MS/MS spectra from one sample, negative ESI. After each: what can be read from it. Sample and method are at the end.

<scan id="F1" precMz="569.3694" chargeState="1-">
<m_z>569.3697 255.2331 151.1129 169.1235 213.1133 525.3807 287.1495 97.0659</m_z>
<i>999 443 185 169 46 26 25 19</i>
<label>"precursor" "C16H31O2-" "C10H15O-" "C10H17O2-" "C11H17O4-" "C30H53O7- loss of CO2" "C14H23O6-" "C6H9O-"</label>
</scan>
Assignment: Composition C31H53O9-; not identified further. (p = 0.94).

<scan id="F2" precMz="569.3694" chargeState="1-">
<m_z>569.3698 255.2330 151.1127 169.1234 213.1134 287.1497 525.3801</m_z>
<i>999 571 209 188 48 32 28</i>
<label>"precursor" "C16H31O2-" "C10H15O-" "C10H17O2-" "C11H17O4-" "C14H23O6-" "C30H53O7- loss of CO2"</label>
</scan>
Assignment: Composition C31H53O9-; not identified further. (p = 0.94).

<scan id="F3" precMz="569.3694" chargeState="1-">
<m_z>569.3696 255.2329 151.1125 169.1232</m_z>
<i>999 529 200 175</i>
<label>"precursor" "C16H31O2-" "C10H15O-" "C10H17O2-"</label>
</scan>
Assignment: Likely formula C31H54O9 ([M-H]-, ion C31H53O9-). (p = 0.90).

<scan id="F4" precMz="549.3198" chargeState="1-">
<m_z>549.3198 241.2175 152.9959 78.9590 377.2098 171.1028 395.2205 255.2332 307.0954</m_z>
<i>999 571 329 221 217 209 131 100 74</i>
<label>"precursor" "C15H29O2-" "C3H6O5P-" "O3P-" "C18H34O6P- loss of C9H16O3" "C9H15O3-" "C18H36O7P- loss of C9H14O2" "C16H31O2-" "C12H20O7P-"</label>
</scan>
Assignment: Composition C27H50O9P-; not identified further. Class: Glycerophospholipids. (p = 0.99).

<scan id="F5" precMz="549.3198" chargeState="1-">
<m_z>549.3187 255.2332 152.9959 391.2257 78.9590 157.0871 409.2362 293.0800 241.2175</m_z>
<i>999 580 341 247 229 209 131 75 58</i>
<label>"precursor" "C16H31O2-" "C3H6O5P-" "C19H36O6P- loss of C8H14O3" "O3P-" "C8H13O3-" "C19H38O7P- loss of C8H12O2" "C11H18O7P-" "C15H29O2-"</label>
</scan>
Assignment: Composition C27H50O9P-; not identified further. Class: Glycerophospholipids. (p = 0.99).

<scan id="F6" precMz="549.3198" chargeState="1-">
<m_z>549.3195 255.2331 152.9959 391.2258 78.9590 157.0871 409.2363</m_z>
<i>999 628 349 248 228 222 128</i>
<label>"precursor" "C16H31O2-" "C3H6O5P-" "C19H36O6P- loss of C8H14O3" "O3P-" "C8H13O3-" "C19H38O7P- loss of C8H12O2"</label>
</scan>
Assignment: Composition C27H50O9P-; not identified further. Class: Glycerophospholipids. (p = 1.00).

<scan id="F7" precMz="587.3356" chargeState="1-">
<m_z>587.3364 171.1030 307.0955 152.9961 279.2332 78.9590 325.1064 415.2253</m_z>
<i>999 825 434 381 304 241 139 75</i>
<label>"precursor" "C9H15O3-" "C12H20O7P-" "C3H6O5P-" "C18H31O2-" "O3P-" "C12H22O8P-" "C21H36O6P- loss of C9H16O3"</label>
</scan>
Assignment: Composition C30H52O9P-; not identified further. (p = 1.00).

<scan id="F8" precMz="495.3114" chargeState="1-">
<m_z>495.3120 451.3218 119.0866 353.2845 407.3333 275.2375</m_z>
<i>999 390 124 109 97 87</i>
<label>"precursor" "C30H43O3- loss of CO2" "C9H11-" "C25H37O- loss of C6H6O4" "C29H43O- loss of C2O4" "C19H31O-"</label>
</scan>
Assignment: Likely formula C31H44O5 ([M-H]-, ion C31H43O5-). (p = 0.98).
